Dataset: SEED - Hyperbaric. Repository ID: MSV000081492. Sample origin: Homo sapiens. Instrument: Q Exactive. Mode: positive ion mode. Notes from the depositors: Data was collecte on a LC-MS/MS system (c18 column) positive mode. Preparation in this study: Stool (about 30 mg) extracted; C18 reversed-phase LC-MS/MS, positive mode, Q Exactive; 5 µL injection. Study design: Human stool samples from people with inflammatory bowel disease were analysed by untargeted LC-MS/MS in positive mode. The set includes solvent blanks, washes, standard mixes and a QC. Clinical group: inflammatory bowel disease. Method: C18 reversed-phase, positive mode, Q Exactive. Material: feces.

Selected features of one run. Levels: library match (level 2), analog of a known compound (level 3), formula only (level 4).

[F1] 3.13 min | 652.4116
(73.0650 : 2) [C4H9O+]
(86.0965 : 2)
(87.0441 : 15) [C4H7O2+]
(89.0597 : 100) [C4H9O2+]
(90.0632 : 2)
(107.0703 : 2)
(131.0702 : 4) [C6H11O3+]
(133.0859 : 61) [C6H13O3+]
(175.0965 : 2) [C8H15O4+]
(177.1121 : 15) [C8H17O4+]
(447.3471 : 4)
ID: Level 3: C28H58O15 | [M+NH4]+ | HO-PEG14-OH or isomer | OCCOCCOCCOCCOCCOCCOCCOCCOCCOCCOCCOCCOCCOCCO

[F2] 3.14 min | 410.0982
(70.0654 : 4) [C4H8N+]
(72.0811 : 2)
(84.0808 : 3)
(86.0965 : 5)
(120.0807 : 3)
(320.0659 : 3) [C17H10N3O4+ loss of C3H6O3]
(330.0875 : 5) [C19H12N3O3+ loss of CH4O4]
(346.0824 : 3) [C19H12N3O4+ loss of CH2O2 + H2O]
(374.0772 : 30) [C20H12N3O5+ loss of 2 H2O]
(375.0821 : 3)
(379.1801 : 7)
(392.0878 : 70) [C20H14N3O6+ loss of H2O]
(393.0918 : 7)
(410.0983 : 100) [precursor]
ID: C20H16N3O7+; most likely C20H15N3O7 as [M+H]+. No structure assigned.

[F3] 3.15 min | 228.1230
(69.0702 : 2)
(114.0549 : 12) [C5H8NO2+]
(126.0549 : 21) [C6H8NO2+]
(140.0706 : 5) [C7H10NO2+ loss of C4H8O2]
(182.1176 : 100) [C10H16NO2+ loss of CH2O2]
(183.1211 : 5)
ID: C11H18NO4+; most likely C11H17NO4 as [M+H]+. No structure assigned. Class: Carboxylic acids and derivatives.
Ranked candidates for C11H17NO4 [M+H]+: 2-(2,6-dioxopiperidin-1-yl)-4-methylpentanoic acid, CC(C)CC(C(=O)O)N1C(=O)CCCC1=O: 0.15 | 2-(2,6-dioxopiperidin-1-yl)-3-methylpentanoic acid, CCC(C)C(C(=O)O)N1C(=O)CCCC1=O: 0.14 | 2-(2,6-dioxopiperidin-1-yl)hexanoic acid, CCCCC(C(=O)O)N1C(=O)CCCC1=O: 0.08 | none of these: 0.63

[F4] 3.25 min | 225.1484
(69.0338 : 11) [C4H5O+]
(69.0702 : 35) [C5H9+]
(97.0649 : 37) [C6H9O+]
(107.0855 : 19) [C8H11+]
(111.0804 : 100) [C7H11O+]
(115.0754 : 38) [C6H11O2+]
(121.1012 : 15) [C9H13+]
(123.0805 : 14) [C8H11O+]
(123.1168 : 15) [C9H15+]
(147.1168 : 26) [C11H15+ loss of C2H6O3]
(165.1274 : 66) [C11H17O+ loss of C2H4O2]
(196.1529 : 22)
(207.1376 : 11) [C13H19O2+ loss of H2O]
(225.1488 : 84) [precursor]
ID: C13H21O3+; most likely C13H20O3 as [M+H]+. No structure assigned.

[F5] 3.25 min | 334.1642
(70.0656 : 7)
(84.0809 : 13)
(86.0966 : 9)
(107.0491 : 24) [C7H7O+]
(133.0647 : 41) [C9H9O+]
(145.0650 : 8) [C10H9O+]
(180.1022 : 17) [C10H14NO2+]
(187.0756 : 25) [C12H11O2+]
(205.0856 : 12) [C12H13O3+]
(208.0973 : 11) [C11H14NO3+]
(210.1129 : 7) [C11H16NO3+]
(263.1068 : 14) [C18H15O2+ loss of H9NO3]
(281.1168 : 100) [C18H17O3+ loss of 2 H2O + NH3]
(282.1214 : 8)
ID: C18H24NO5+; most likely C18H20O5 as [M+NH4]+. No structure assigned.

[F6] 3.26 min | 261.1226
(84.0808 : 3)
(130.0652 : 18) [C9H8N+]
(132.0810 : 6) [C9H10N+]
(144.0807 : 3)
(146.0600 : 18) [C9H8NO+]
(159.0917 : 68) [C10H11N2+]
(170.0607 : 6) [C11H8NO+ loss of C3H9NO2]
(187.0867 : 7) [C11H11N2O+ loss of C3H6O2]
(188.0706 : 100) [C11H10NO2+ loss of C3H7NO]
(189.0738 : 8)
(205.0973 : 24) [C11H13N2O2+ loss of C3H4O]
(215.1181 : 40) [C13H15N2O+ loss of CH2O2]
(243.1129 : 5) [C14H15N2O2+ loss of H2O]
(261.1263 : 5) [precursor]
ID: C14H17N2O3+; most likely C14H16N2O3 as [M+H]+. No structure assigned. Class: Carboxylic acids and derivatives.
Ranked candidates for C14H16N2O3 [M+H]+: 3-(1H-indol-3-yl)-2-(propanoylamino)propanoic acid, CCC(=O)NC(Cc1c[nH]c2ccccc12)C(=O)O (in silico): 0.12 | none of these: 0.88

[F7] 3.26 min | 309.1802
(55.0547 : 16) [C4H7+]
(83.0856 : 37) [C6H11+]
(84.0808 : 9) [C5H10N+]
(86.0966 : 6) [C5H12N+]
(113.0596 : 13) [C6H9O2+]
(114.0628 : 10)
(126.0913 : 100) [C7H12NO+]
(138.0912 : 7) [C8H12NO+]
(146.0268 : 7)
(166.0863 : 64) [C9H12NO2+]
(184.0970 : 20) [C9H14NO3+]
(275.0655 : 9)
(291.1134 : 5)
(291.1697 : 43) [C16H23N2O3+ loss of H2O]
ID: Tentative composition C16H25N2O4+. Another ion of the same compound would help confirm this.

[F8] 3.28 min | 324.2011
(84.0810 : 4)
(108.0807 : 23)
(109.0842 : 4)
(113.0597 : 100) [C6H9O2+]
(114.0632 : 4)
(138.0911 : 4)
(164.0705 : 6) [C9H10NO2+]
(166.0862 : 6) [C9H12NO2+]
(168.1020 : 30) [C9H14NO2+]
(169.1057 : 7)
(180.1019 : 22)
(181.1054 : 5)
(182.0813 : 5)
(305.1844 : 4)
ID: The ion is C14H30NO7+.

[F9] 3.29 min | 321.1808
(108.0807 : 85) [C7H10N+]
(124.0760 : 9) [C7H10NO+]
(136.0759 : 13) [C8H10NO+]
(150.0911 : 10) [C9H12NO+]
(166.0863 : 21) [C9H12NO2+]
(168.1020 : 100) [C9H14NO2+]
(180.1019 : 47) [C10H14NO2+]
(196.0965 : 13) [C10H14NO3+]
(243.1489 : 17) [C15H19N2O+ loss of C2H6O3]
(257.1282 : 16) [C15H17N2O2+ loss of C2H8O2]
(258.1116 : 10) [C15H16NO3+ loss of C2H9NO]
(303.1331 : 8)
(303.1694 : 28) [C17H23N2O3+ loss of H2O]
(304.1164 : 11)
ID: Tentative composition C17H25N2O4+.

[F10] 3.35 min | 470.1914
(168.1157 : 6)
(180.1046 : 6)
(347.1255 : 4)
(359.1382 : 3)
(360.1343 : 7) [C21H18N3O3+]
(376.1370 : 5)
(377.1492 : 10) [C22H21N2O4+ loss of C2H7NO3]
(392.1605 : 3)
(402.1451 : 16) [C23H20N3O4+ loss of CH8O3]
(420.1553 : 42) [C23H22N3O5+ loss of CH6O2]
(421.1593 : 5)
(438.1660 : 100) [C23H24N3O6+ loss of CH4O]
(439.1693 : 15)
(470.1917 : 18) [precursor]
ID: C24H28N3O7+; most likely C24H27N3O7 as [M+H]+. No structure assigned.

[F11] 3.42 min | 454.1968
(166.0863 : 7) [C9H12NO2+]
(255.1123 : 4)
(311.1018 : 48) [C17H15N2O4+]
(312.1092 : 33) [C17H16N2O4+•]
(313.1140 : 4)
(329.1129 : 100) [C17H17N2O5+]
(330.1201 : 82) [C17H18N2O5+•]
(331.1239 : 7)
(436.1865 : 7) [C24H26N3O5+ loss of H2O]
(437.0621 : 2)
(454.1970 : 56) [precursor]
ID: Best formula C24H27N3O6 as [M+H]+; not identified further.

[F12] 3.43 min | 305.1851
(67.0546 : 2)
(95.0855 : 7) [C7H11+]
(108.0808 : 6) [C7H10N+]
(120.0807 : 3)
(124.0757 : 9) [C7H10NO+]
(138.0913 : 15) [C8H12NO+]
(166.0863 : 28) [C9H12NO2+]
(168.1019 : 5) [C9H14NO2+]
(180.1019 : 100) [C10H14NO2+]
(181.1053 : 9)
(245.1647 : 15) [C15H21N2O+ loss of C2H4O2]
(305.1853 : 11) [precursor]
ID: The ion is C17H25N2O3+.

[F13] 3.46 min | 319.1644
(124.0755 : 6) [C7H10NO+]
(148.0756 : 98) [C9H10NO+]
(149.0795 : 5)
(164.0707 : 4) [C9H10NO2+]
(166.0863 : 100) [C9H12NO2+]
(167.0896 : 4)
(176.0707 : 4)
(182.0813 : 8) [C9H12NO3+]
(194.0811 : 55) [C10H12NO3+]
(231.1492 : 4) [C14H19N2O+ loss of C3H4O3]
(273.1593 : 23) [C16H21N2O2+ loss of CH2O2]
(291.1701 : 4)
(301.1538 : 16) [C17H21N2O3+ loss of H2O]
(319.1651 : 5) [precursor]
ID: C17H23N2O4+; most likely C17H22N2O4 as [M+H]+. No structure assigned.

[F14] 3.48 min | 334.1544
(130.0652 : 100) [C9H8N+ indolylmethyl (quinolinium)]
(131.0686 : 5)
(144.0808 : 22) [C10H10N+]
(180.1017 : 3)
(188.0707 : 12) [C11H10NO2+ (*C(Cc1c[nH]c2ccccc12)C(=O)O)]
(205.0973 : 6) [C11H13N2O2+]
(209.1049 : 4)
(210.1123 : 7)
(217.0974 : 8) [C12H13N2O2+]
(255.1124 : 3)
ID: Level 2: C20H19N3O2 | [M+H]+ | O=C(O)C(Cc1c[nH]c2ccccc12)NCc1c[nH]c2ccccc12

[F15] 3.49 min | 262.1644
(67.0545 : 6) [C5H7+]
(109.1010 : 10) [C8H13+]
(111.0441 : 25) [C6H7O2+]
(135.1166 : 6) [C10H15+]
(145.1007 : 5) [C11H13+]
(147.1165 : 5) [C11H15+]
(153.1275 : 9) [C10H17O+]
(163.1118 : 32) [C11H15O+ loss of CH9NO4]
(173.0962 : 9) [C12H13O+ loss of H11NO4]
(181.1223 : 37) [C11H17O2+ loss of CH7NO3]
(191.1066 : 54) [C12H15O2+ loss of H9NO3]
(209.1174 : 17) [C12H17O3+ loss of 2 H2O + NH3]
(227.1279 : 100) [C12H19O4+ loss of H2O + NH3]
(228.1313 : 5)
ID: C12H24NO5+; most likely C12H20O5 as [M+NH4]+. No structure assigned.
Ranked candidates for C12H20O5 [M+NH4]+: 4-Oxododecanedioic acid, O=C(O)CCCCCCCC(=O)CCC(=O)O: 0.30 | 6-Oxododecanedioic acid, O=C(O)CCCCCC(=O)CCCCC(=O)O: 0.04 | none of these: 0.66

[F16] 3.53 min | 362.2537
(67.0545 : 29) [C5H7+]
(81.0700 : 69) [C6H9+]
(84.0808 : 42)
(93.0698 : 34) [C7H9+]
(95.0854 : 30) [C7H11+]
(97.0648 : 30) [C6H9O+]
(107.0856 : 36) [C8H11+]
(109.0650 : 32) [C7H9O+]
(121.1009 : 28) [C9H13+]
(137.0960 : 60) [C9H13O+]
(173.1171 : 29) [C9H17O3+]
(273.1845 : 38) [C18H25O2+ loss of H11NO4]
(291.1951 : 100) [C18H27O3+ loss of H9NO3]
(309.2059 : 40) [C18H29O4+ loss of 2 H2O + NH3]
ID: The ion is C18H36NO6+.

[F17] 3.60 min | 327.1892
(69.0701 : 5) [C5H9+]
(72.0811 : 5) [C4H10N+]
(81.0699 : 3)
(84.0808 : 3)
(93.0698 : 4)
(114.0550 : 38) [C5H8NO2+]
(121.0649 : 6) [C8H9O+]
(126.0546 : 4) [C6H8NO2+]
(168.1014 : 6) [C9H14NO2+]
(182.1176 : 100) [C10H16NO2+]
(183.1214 : 6)
(202.0839 : 11)
(281.1855 : 6) [C15H25N2O3+ loss of CH2O2]
(291.1951 : 4)
ID: C16H27N2O5+; most likely C16H26N2O5 as [M+H]+. No structure assigned. Class: Carboxylic acids and derivatives.

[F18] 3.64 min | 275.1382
(71.0495 : 4)
(130.0651 : 10) [C9H8N+]
(132.0806 : 4) [C9H10N+]
(144.0805 : 3)
(146.0600 : 19) [C9H8NO+]
(150.0915 : 8) [C9H12NO+]
(159.0917 : 50) [C10H11N2+]
(170.0597 : 4) [C11H8NO+]
(187.0868 : 5) [C11H11N2O+ loss of C4H8O2]
(188.0706 : 100) [C11H10NO2+ loss of C4H9NO]
(189.0737 : 7)
(205.0972 : 28) [C11H13N2O2+ loss of C4H6O]
(206.1008 : 3)
(229.1334 : 15) [C14H17N2O+ loss of CH2O2]
ID: C15H19N2O3+; most likely C15H18N2O3 as [M+H]+. No structure assigned. Class: Carboxylic acids and derivatives.
Ranked candidates for C15H18N2O3 [M+H]+: 3-(1H-indol-3-yl)-2-(2-methylpropanamido)propanoic acid, CC(C)C(=O)NC(Cc1c[nH]c2ccccc12)C(=O)O: 0.07 | C4:0 N-Acyl Tryptophan, CCCC(=O)NC(Cc1c[nH]c2ccccc12)C(=O)O (in silico): 0.05 | none of these: 0.88

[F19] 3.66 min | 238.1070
(57.0703 : 15)
(85.0648 : 20)
(89.0598 : 3)
(108.0442 : 5) [C6H6NO+]
(110.0602 : 5)
(136.0392 : 75) [C7H6NO2+]
(137.0425 : 2)
(154.0498 : 12) [C7H8NO3+ loss of C5H8O]
(194.1173 : 4) [C11H16NO2+ loss of CO2]
(209.0807 : 3)
(220.0420 : 2)
(220.0968 : 65) [C12H14NO3+ loss of H2O]
(221.1002 : 4)
(238.1072 : 100) [precursor]
ID: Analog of N-Acetyl Mesalazine (CC(=O)Nc1ccc(O)c(C(=O)O)c1); mass difference +42.0470, +C3H6. 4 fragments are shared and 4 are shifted. Formula C12H15NO4, [M+H]+. Treat the relationship as a lead only.

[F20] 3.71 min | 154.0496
(58.0656 : 1)
(59.0735 : 2)
(72.9373 : 9)
(80.0496 : 2) [C5H6N+ loss of C2H2O3]
(84.9597 : 1)
(90.9477 : 4)
(95.0604 : 1)
(108.0443 : 10) [C6H6NO+ loss of CH2O2]
(108.9582 : 1)
(113.9637 : 19)
(131.9741 : 10)
(136.0393 : 38) [C7H6NO2+ loss of H2O]
(137.0428 : 2)
(154.0501 : 100) [precursor]
ID: The ion is C7H8NO3+. Class: Benzene and substituted derivatives. Possibly formed in the source.

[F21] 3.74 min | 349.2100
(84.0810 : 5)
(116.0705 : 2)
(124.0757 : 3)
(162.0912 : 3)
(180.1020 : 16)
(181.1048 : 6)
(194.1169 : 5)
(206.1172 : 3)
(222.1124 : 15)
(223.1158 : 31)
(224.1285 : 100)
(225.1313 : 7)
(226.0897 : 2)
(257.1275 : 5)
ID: Not annotated.

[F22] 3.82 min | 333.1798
(120.0807 : 7) [C8H10N+]
(162.0913 : 7) [C10H12NO+]
(227.1176 : 4) [C14H15N2O+]
(228.1253 : 5)
(241.1332 : 4) [C15H17N2O+ loss of C3H8O3]
(242.1410 : 4)
(243.1488 : 7) [C15H19N2O+ loss of C3H6O3]
(245.1283 : 10) [C14H17N2O2+ loss of C4H8O2]
(257.1646 : 100) [C16H21N2O+ loss of C2H4O3]
(258.1678 : 10)
(260.1515 : 7)
(301.1539 : 26) [C17H21N2O3+ loss of CH4O]
(302.1609 : 14)
(333.1805 : 43) [precursor]
ID: C18H25N2O4+; most likely C18H24N2O4 as [M+H]+. No structure assigned.

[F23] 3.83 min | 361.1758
(124.0757 : 20) [C7H10NO+]
(148.0756 : 14) [C9H10NO+]
(166.0866 : 4) [C9H12NO2+]
(174.0916 : 6) [C11H12NO+]
(178.0863 : 30) [C10H12NO2+]
(190.0863 : 8) [C11H12NO2+]
(220.0970 : 100) [C12H14NO3+]
(221.1017 : 6)
(236.0916 : 32) [C12H14NO4+]
(238.1075 : 7) [C12H16NO4+]
(273.1593 : 13) [C16H21N2O2+ loss of C3H4O3]
(274.1632 : 6)
(301.1540 : 6) [C17H21N2O3+ loss of C2H4O2]
(343.1653 : 21) [C19H23N2O4+ loss of H2O]
ID: C19H25N2O5+; most likely C19H24N2O5 as [M+H]+. No structure assigned.

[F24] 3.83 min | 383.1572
(59.0497 : 4) [C3H7O+]
(70.0654 : 3) [C4H8N+]
(84.0810 : 5) [C5H10N+]
(86.0965 : 5) [C5H12N+]
(113.0598 : 11) [C6H9O2+]
(126.0913 : 3) [C7H12NO+]
(168.1016 : 3) [C9H14NO2+]
(180.1020 : 15) [C10H14NO2+]
(220.1202 : 4)
(259.0814 : 50) [C12H14NNaO4+•]
(260.0874 : 5)
(284.0881 : 3) [C14H15NNaO4+ loss of C5H9NO]
(295.1407 : 4) [C16H20N2NaO2+ loss of C3H4O3]
(383.1575 : 100) [precursor]
ID: The ion is C19H24N2NaO5+. Another ion of the same compound would help confirm this.

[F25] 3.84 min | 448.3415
(100.0756 : 4) [C5H10NO+]
(128.0707 : 3)
(147.1169 : 2)
(156.1023 : 2)
(161.1325 : 11) [C12H17+]
(180.1015 : 3)
(255.2106 : 12) [C19H27+]
(273.2210 : 29) [C19H29O+]
(274.2247 : 3)
(383.2945 : 7) [C26H39O2+ loss of CH7NO2]
(412.3246 : 3)
(430.3317 : 100) [C27H44NO3+ loss of H2O]
(431.3350 : 15)
(448.3423 : 39) [precursor]
ID: The ion is C27H46NO4+. Class: Steroids and steroid derivatives.

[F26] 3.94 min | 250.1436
(57.0703 : 17) [C4H9+]
(72.0811 : 3)
(85.0649 : 9) [C5H9O+]
(105.0699 : 5) [C8H9+]
(120.0807 : 100) [C8H10N+]
(121.0844 : 5)
(148.1121 : 2)
(149.0601 : 2)
(166.0863 : 70) [C9H12NO2+ loss of C5H8O]
(167.0901 : 6)
(190.0859 : 5) [C11H12NO2+ loss of C3H8O]
(208.0971 : 2)
(250.1434 : 2) [precursor]
ID: The ion is C14H20NO3+. Class: Carboxylic acids and derivatives.

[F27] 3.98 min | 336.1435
(85.0285 : 14) [C4H5O2+]
(108.0806 : 3)
(120.0807 : 3)
(124.0758 : 4) [C7H10NO+]
(136.0757 : 9) [C8H10NO+]
(138.0914 : 16) [C8H12NO+]
(139.0390 : 6) [C7H7O3+]
(164.0706 : 100) [C9H10NO2+]
(165.0736 : 5)
(180.1018 : 7) [C10H14NO2+]
(208.0967 : 19) [C11H14NO3+]
(210.1122 : 4) [C11H16NO3+]
(230.1177 : 4) [C14H16NO2+]
(276.1224 : 10) [C15H18NO4+ loss of C2H4O2]
ID: The ion is C17H22NO6+.

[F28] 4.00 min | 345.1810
(148.0755 : 35) [C9H10NO+]
(162.0907 : 7) [C10H12NO+]
(168.1023 : 6) [C9H14NO2+]
(180.1019 : 20) [C10H14NO2+]
(190.0862 : 23) [C11H12NO2+]
(202.0839 : 23)
(208.0969 : 55) [C11H14NO3+]
(243.1481 : 14)
(275.2005 : 7)
(285.1591 : 61) [C17H21N2O2+ loss of C2H4O2]
(286.1584 : 13)
(301.1544 : 9) [C17H21N2O3+ loss of C2H4O]
(327.1674 : 16)
(345.1808 : 100) [precursor]
ID: C19H25N2O4+; most likely C19H24N2O4 as [M+H]+. No structure assigned.

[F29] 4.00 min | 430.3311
(81.0336 : 2) [C5H5O+]
(100.0757 : 3) [C5H10NO+]
(107.0855 : 1)
(110.0601 : 1)
(116.0706 : 1)
(128.0705 : 24) [C6H10NO2+]
(140.1069 : 2) [C8H14NO+]
(147.1168 : 1)
(156.1018 : 2) [C8H14NO2+]
(159.1166 : 1)
(161.1325 : 3) [C12H17+]
(255.2104 : 2) [C19H27+]
(273.2207 : 2) [C19H29O+]
(430.3316 : 100) [precursor]
ID: C27H44NO3+; most likely C27H43NO3 as [M+H]+. No structure assigned. Class: Steroids and steroid derivatives.

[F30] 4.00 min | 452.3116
(83.0605 : 4) [C4H7N2+]
(95.0604 : 8) [C5H7N2+]
(110.0712 : 57) [C5H8N3+]
(112.0868 : 7) [C5H10N3+]
(156.0768 : 23) [C6H10N3O2+]
(180.1014 : 2)
(222.1601 : 1)
(327.1333 : 1)
(406.3065 : 17) [C23H40N3O3+ loss of CH2O2]
(407.3116 : 2)
(408.3231 : 2) [C23H42N3O3+ loss of CO2]
(433.3411 : 3)
(452.3118 : 100) [precursor]
ID: C24H42N3O5+; most likely C24H41N3O5 as [M+H]+. No structure assigned. Class: Carboxylic acids and derivatives.
Ranked candidates for C24H41N3O5 [M+H]+: O=C(O)CCCCCCCCCCCCCCCCC(=O)NC(Cc1cnc[nH]1)C(=O)O (in silico): 0.09 | O=C(CCCCCCCC1OC1CCCCCCCCO)NC(Cc1cnc[nH]1)C(=O)O (in silico): 0.05 | none of these: 0.86

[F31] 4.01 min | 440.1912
(69.0338 : 7) [C4H5O+]
(84.0808 : 3)
(101.0597 : 29) [C5H9O2+]
(113.0597 : 74) [C6H9O2+]
(114.0630 : 3)
(148.0393 : 10)
(166.0499 : 100) [C8H8NO3+]
(167.0533 : 6)
(180.1017 : 2)
(204.0656 : 9) [C11H10NO3+]
(222.0762 : 12) [C11H12NO4+]
(440.1914 : 19) [precursor]
ID: Precursor ion composition C21H30NO9+; no structure assigned.

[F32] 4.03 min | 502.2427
(70.0654 : 5) [C4H8N+]
(81.0702 : 7) [C6H9+]
(86.0964 : 5) [C5H12N+]
(93.0698 : 6) [C7H9+]
(95.0855 : 6) [C7H11+]
(119.0852 : 6) [C9H11+]
(157.1015 : 7) [C12H13+]
(166.0499 : 11) [C8H8NO3+]
(180.1015 : 10) [C10H14NO2+]
(211.1479 : 6) [C16H19+]
(267.1743 : 7) [C19H23O+]
(285.1847 : 6) [C19H25O2+]
(484.2328 : 18) [C27H34NO7+ loss of H2O]
(502.2432 : 100) [precursor]
ID: Tentative composition C27H36NO8+.

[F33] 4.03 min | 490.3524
(70.0655 : 3)
(72.0812 : 2)
(84.0810 : 4)
(86.0966 : 7) [C5H12N+]
(100.0757 : 3)
(124.0757 : 2)
(126.0917 : 3)
(128.0707 : 14) [C6H10NO2+]
(130.0652 : 2)
(166.0863 : 3)
(180.1017 : 16) [C10H14NO2+]
(297.2216 : 2)
(472.3421 : 100) [C29H46NO4+ loss of H2O]
(473.3449 : 14)
ID: The ion is C29H48NO5+.
